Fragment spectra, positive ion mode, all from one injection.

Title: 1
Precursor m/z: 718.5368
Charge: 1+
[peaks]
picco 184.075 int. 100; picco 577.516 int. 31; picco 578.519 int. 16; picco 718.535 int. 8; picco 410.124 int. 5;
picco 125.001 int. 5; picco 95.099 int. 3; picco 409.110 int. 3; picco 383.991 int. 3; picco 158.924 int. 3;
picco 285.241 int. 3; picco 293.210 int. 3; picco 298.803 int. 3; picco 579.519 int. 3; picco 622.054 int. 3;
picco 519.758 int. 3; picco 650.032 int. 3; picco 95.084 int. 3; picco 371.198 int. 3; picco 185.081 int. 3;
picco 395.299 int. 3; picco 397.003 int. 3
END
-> Composition C39H77NO8P+; not identified further. Class: Glycerophospholipids. (p = 1.00). Elutes at 406 s.
Annotated peaks: 125.001: C2H6O4P+ | 184.075: C12H10NO+ | 577.516: C37H69O4+ (C2H8NO4P lost) | 718.535: precursor

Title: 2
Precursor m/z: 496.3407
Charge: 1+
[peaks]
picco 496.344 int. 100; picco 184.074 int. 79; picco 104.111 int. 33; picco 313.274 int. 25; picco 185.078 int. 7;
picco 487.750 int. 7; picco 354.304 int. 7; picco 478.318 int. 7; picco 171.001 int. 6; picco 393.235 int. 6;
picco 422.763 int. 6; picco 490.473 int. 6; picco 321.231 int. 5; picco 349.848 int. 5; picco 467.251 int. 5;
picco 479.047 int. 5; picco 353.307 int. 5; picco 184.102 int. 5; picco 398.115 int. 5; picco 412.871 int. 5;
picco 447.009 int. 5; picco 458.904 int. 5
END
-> Composition C24H51NO7P+; not identified further. Class: Glycerophospholipids. (p = 1.00). Elutes at 365 s.
Annotated peaks: 184.074: C5H15NO4P+ | 313.274: C19H37O3+ (C5H14NO4P lost) | 353.307: C22H41O3+ (C2H10NO4P lost) | 496.344: precursor

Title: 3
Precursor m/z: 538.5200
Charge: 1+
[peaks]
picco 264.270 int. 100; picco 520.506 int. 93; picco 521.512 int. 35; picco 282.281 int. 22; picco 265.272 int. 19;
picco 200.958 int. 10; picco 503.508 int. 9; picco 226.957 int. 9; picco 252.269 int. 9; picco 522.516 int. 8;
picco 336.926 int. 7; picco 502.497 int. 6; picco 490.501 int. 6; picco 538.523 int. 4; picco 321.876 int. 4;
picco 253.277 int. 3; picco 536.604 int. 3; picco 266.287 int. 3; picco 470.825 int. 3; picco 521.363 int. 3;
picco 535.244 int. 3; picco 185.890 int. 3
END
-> Level 3: Cer 18:1;O2/16:0 | C34H67NO3 | [M+H]+. Elutes at 586 s.
Annotated peaks: 252.269: C17H34N+ | 264.270: C18H34N+ | 282.281: C18H36NO+ | 490.501: C33H64NO+ (CH4O2 lost) | 502.497: C34H64NO+ (2 H2O lost) | 520.506: C34H66NO2+ (H2O lost) | 538.523: precursor

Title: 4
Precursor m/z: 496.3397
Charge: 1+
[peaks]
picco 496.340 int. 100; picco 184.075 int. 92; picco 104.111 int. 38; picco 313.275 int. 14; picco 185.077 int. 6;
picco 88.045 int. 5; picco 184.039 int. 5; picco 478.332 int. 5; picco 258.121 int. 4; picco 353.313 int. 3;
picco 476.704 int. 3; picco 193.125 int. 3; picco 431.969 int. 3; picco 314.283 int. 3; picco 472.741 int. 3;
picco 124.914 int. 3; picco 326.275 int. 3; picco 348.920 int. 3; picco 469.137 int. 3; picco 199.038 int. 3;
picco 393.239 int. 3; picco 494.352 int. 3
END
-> Composition C24H51NO7P+; not identified further. (p = 0.99). Elutes at 366 s.
Annotated peaks: 184.075: C12H10NO+ | 313.275: C19H37O3+ (C5H14NO4P lost) | 478.332: C24H49NO6P+ (H2O lost) | 496.340: precursor

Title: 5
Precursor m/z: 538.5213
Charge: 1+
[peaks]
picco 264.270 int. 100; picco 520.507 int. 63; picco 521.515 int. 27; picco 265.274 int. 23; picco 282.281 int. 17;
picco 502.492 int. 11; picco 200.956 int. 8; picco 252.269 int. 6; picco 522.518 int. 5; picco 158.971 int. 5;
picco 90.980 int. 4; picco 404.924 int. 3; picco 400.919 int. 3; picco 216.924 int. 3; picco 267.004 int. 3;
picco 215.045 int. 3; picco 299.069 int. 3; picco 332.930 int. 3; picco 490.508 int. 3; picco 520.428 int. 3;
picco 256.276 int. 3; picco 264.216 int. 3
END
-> [M+H]+ of Cer 18:1;O2/16:0, C34H67NO3 (rule-based lipid annotation). Elutes at 585 s.
Annotated peaks: 252.269: C17H34N+ | 264.270: C18H34N+ | 282.281: C18H36NO+ | 520.507: C34H66NO2+ (H2O lost)

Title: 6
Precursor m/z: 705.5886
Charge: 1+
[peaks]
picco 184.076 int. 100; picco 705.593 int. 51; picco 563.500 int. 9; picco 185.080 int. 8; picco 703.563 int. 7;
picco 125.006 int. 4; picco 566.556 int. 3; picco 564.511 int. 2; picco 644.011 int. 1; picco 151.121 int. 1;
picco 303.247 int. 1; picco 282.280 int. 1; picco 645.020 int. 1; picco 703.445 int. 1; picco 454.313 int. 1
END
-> Ion C39H82N2O6P+, likely [M+H]+ of C39H81N2O6P; structure open. Class: Sphingolipids. (p = 0.96). Elutes at 415 s.
Annotated peaks: 184.076: C12H10NO+ | 705.593: precursor

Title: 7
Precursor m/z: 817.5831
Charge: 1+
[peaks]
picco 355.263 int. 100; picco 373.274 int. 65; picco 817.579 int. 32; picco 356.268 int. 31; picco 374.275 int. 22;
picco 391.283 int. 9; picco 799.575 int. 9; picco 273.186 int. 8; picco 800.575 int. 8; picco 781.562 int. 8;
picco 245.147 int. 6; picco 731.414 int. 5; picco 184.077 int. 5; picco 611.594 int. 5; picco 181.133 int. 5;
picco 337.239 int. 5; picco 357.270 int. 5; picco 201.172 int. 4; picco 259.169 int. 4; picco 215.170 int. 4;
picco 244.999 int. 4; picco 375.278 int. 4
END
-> Composition C48H81O10+; not identified further. Class: Steroids and steroid derivatives. (p = 1.00). Elutes at 273 s.
Annotated peaks: 259.169: C17H23O2+ | 273.186: C18H25O2+ | 337.239: C20H33O4+ | 355.263: C24H35O2+ | 373.274: C24H37O3+ | 391.283: C24H39O4+ | 781.562: C48H77O8+ (2 H2O lost) | 799.575: C48H79O9+ (H2O lost) | 817.579: precursor
Candidates for C24H40O5 [2M+H]+, with the chance of each: 30% cholic acid, CC(CCC(=O)O)C1CCC2C3C(O)CC4CC(O)CCC4(C)C3CC(O)C12C | 70% none of these

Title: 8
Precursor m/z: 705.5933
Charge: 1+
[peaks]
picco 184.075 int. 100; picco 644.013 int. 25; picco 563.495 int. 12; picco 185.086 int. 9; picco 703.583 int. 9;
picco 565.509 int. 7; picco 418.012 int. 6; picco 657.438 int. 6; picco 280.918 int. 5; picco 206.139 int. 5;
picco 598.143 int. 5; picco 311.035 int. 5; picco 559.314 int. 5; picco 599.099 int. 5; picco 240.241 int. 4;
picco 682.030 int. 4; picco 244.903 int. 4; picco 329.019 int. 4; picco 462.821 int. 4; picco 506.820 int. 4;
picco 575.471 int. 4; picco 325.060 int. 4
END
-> SM 34:0;O2, C39H81N2O6P, [M+H]+; sphingomyelin by its class-specific fragments. Elutes at 324 s.

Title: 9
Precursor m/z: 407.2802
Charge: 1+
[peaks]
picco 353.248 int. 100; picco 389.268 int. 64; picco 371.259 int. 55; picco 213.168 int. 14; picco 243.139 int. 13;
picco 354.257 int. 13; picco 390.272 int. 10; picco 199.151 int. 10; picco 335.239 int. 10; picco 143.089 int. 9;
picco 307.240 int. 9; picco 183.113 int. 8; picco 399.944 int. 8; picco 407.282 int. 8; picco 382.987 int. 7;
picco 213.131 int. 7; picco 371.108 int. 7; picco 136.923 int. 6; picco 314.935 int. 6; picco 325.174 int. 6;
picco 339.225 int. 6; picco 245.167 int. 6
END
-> Composition C24H39O5+; not identified further. (p = 1.00). Elutes at 256 s.
Annotated peaks: 307.240: C23H31+ (CH8O5 lost) | 335.239: C24H31O+ (H8O4 lost) | 353.248: C24H33O2+ (3 H2O lost) | 371.259: C24H35O3+ (2 H2O lost) | 389.268: C24H37O4+ (H2O lost) | 407.282: precursor
Candidates for C24H38O5 [M+H]+, with the chance of each: 7% 3-alpha-7-beta-12-keto, CC(CCC(=O)O)C1CCC2C3C(O)CC4CC(O)CCC4(C)C3CC(=O)C12C | 4% 7-Ketodeoxycholic acid, CC(CCC(=O)O)C1CCC2C3C(=O)CC4CC(O)CCC4(C)C3CC(O)C12C | 89% none of these

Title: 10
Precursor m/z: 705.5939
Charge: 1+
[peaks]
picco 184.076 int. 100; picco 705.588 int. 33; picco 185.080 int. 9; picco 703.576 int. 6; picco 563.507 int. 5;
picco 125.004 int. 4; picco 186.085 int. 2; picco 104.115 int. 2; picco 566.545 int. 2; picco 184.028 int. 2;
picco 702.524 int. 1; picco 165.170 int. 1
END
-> Ion C39H82N2O6P+, likely [M+H]+ of C39H81N2O6P; structure open. (p = 0.96). Elutes at 395 s.
Annotated peaks: 184.076: C12H10NO+ | 705.588: precursor

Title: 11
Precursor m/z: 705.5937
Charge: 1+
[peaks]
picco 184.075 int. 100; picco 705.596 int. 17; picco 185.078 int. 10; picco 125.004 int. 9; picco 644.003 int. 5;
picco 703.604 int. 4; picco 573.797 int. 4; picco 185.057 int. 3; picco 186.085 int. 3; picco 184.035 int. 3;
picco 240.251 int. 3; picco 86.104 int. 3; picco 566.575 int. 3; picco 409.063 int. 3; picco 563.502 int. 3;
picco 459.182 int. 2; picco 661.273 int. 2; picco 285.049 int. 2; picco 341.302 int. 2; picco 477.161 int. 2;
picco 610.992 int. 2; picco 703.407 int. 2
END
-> Lipid: SM 34:0;O2 (C39H81N2O6P, [M+H]+). Elutes at 347 s.
Annotated peaks: 184.075: C12H10NO+ | 705.596: precursor

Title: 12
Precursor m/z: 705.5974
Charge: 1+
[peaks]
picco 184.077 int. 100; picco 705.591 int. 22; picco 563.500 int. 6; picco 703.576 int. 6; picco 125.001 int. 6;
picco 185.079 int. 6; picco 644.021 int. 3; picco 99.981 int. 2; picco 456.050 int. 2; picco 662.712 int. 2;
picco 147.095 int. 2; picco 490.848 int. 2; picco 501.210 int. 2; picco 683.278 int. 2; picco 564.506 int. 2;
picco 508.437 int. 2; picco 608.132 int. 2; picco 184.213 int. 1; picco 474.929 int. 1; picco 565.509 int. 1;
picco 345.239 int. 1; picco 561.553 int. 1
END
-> Ion C39H82N2O6P+, likely [M+H]+ of C39H81N2O6P; structure open. Class: Sphingolipids. (p = 0.93). Elutes at 381 s.
Annotated peaks: 125.001: C2H6O4P+ | 184.077: C12H10NO+ | 705.591: precursor

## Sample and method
Organism: Homo sapiens
Mass spectrometer: impact
Extract: ethanol-water (9:1)
Material: feces
Clinical group: healthy
Time: day 12
Method: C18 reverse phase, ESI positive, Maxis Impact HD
Data set: Malawi Legume Study
Repository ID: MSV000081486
